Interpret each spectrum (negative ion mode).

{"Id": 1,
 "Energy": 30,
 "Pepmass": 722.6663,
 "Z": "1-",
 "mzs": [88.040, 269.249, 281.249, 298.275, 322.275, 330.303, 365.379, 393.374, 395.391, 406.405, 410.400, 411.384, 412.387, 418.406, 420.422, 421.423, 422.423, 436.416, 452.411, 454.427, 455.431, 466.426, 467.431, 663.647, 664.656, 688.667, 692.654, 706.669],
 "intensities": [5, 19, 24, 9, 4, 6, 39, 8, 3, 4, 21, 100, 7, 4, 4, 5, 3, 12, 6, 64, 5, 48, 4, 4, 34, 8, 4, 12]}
Main product ions: 466.426 C29H56NO3-, 454.427 C28H56NO3-, 411.384 C26H51O3-, 365.379 C25H49O-. Lipid Cer 45:1;O4 (C45H89NO5, [M-H]-); chains and positions are not fixed. Elutes at 1174 s.

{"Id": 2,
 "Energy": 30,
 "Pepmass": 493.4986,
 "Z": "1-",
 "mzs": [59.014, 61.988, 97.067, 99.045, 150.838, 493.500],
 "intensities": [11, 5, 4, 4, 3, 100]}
Composition C33H65O2-; not identified further. Elutes at 1184 s.

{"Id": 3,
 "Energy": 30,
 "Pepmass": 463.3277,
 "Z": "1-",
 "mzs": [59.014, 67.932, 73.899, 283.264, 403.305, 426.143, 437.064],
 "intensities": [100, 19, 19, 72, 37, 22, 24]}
Composition C24H47O8-; not identified further. Another ion of the same compound would help confirm this. Elutes at 1186 s.

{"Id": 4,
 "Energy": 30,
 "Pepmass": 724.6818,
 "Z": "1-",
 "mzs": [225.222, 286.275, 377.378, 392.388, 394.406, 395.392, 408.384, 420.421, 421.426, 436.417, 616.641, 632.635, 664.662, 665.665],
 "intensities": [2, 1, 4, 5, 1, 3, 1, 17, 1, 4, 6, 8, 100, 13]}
Composition C45H90NO5-; not identified further. Elutes at 1187 s.

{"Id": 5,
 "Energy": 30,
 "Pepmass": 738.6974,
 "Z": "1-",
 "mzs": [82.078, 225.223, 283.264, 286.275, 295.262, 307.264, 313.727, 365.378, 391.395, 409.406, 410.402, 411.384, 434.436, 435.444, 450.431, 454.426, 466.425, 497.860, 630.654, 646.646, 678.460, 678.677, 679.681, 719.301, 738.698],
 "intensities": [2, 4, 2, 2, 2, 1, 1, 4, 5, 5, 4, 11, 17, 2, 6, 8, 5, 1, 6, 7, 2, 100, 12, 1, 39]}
Composition C46H92NO5-; not identified further. Likely class: Sphingolipids. Elutes at 1197 s.

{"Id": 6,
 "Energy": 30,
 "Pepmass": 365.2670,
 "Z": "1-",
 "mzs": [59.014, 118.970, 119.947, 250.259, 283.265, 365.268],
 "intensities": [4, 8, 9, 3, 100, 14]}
Composition C20H38NaO4-; not identified further. Another ion of the same compound would help confirm this. Elutes at 1490 s.

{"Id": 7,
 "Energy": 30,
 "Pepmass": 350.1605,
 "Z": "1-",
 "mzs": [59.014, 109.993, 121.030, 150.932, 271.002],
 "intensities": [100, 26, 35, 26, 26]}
Assigned ions: 121.030 C7H5O2-, 59.014 C2H3O2-. Composition C18H24NO6-; not identified further. Elutes at 1580 s.

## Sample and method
MS platform: Thermo Orbitrap ID-X Tribrid
Run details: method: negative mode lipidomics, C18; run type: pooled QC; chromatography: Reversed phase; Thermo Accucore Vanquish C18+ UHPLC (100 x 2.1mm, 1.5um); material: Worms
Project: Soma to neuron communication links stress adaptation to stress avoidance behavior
